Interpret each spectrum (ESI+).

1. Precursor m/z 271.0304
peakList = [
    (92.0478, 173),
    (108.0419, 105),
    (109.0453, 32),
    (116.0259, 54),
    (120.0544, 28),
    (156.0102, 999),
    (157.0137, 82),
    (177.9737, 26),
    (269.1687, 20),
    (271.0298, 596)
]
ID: Neutral formula C9H10N4O2S2 ([M+H]+); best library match sulfamethizole, SMILES Cc1nnc(NS(=O)(=O)c2ccc(N)cc2)s1. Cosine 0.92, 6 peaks. RT = 157 s.
Peak formulas, by exact mass: m/z 271.0298 C9H11N4O2S2+ precursor | m/z 156.0102 C6H6NO2S+ | m/z 108.0419 C4H4N4+•

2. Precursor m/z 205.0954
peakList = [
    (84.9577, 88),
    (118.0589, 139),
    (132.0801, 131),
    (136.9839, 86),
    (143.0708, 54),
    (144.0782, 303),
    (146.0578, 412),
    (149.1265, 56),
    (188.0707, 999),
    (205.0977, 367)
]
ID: Tryptophan, NC(Cc1c[nH]c2ccccc12)C(=O)O; C11H12N2O2, [M+H]+. No standard was run. RT = 113 s.
Peak formulas, by exact mass: m/z 205.0977 C11H13N2O2+ precursor | m/z 188.0707 C11H10NO2+ | m/z 132.0801 C9H10N+
Ranked candidates for C11H12N2O2 [M+H]+: 90% Tryptophan, NC(Cc1c[nH]c2ccccc12)C(=O)O | 10% none of these

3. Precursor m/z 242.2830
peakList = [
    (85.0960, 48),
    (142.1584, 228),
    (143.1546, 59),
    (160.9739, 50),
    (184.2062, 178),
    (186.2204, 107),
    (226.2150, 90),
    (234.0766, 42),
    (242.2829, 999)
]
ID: Ion formula C16H36N+; adduct and structure open. RT = 269 s.
Peak formulas, by exact mass: m/z 242.2829 C16H36N+ precursor | m/z 186.2204 C12H28N+ | m/z 184.2062 C12H26N+ | m/z 142.1584 C9H20N+

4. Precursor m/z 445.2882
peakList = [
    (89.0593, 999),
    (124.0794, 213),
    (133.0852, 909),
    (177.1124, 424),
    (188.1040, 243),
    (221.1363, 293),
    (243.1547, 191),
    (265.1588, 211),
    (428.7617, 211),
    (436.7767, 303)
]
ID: Not annotated. RT = 205 s

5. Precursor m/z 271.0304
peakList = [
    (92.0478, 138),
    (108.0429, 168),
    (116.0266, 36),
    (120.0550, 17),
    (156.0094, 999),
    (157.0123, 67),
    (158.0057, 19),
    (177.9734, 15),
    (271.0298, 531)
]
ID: C9H10N4O2S2, seen as [M+H]+. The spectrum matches sulfamethizole, Cc1nnc(NS(=O)(=O)c2ccc(N)cc2)s1 (MSI level 2). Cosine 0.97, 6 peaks. RT = 158 s.
Peak formulas, by exact mass: m/z 271.0298 C9H11N4O2S2+ precursor | m/z 156.0094 C4H4N4OS+• | m/z 116.0266 C3H6N3S+ | m/z 108.0429 C4H4N4+•

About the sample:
Source: Homo sapiens
MS platform: maXis
Study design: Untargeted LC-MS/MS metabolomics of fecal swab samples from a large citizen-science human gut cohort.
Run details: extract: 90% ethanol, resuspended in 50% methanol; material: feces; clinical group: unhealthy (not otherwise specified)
Title: AmericanGut3K dataset
MassIVE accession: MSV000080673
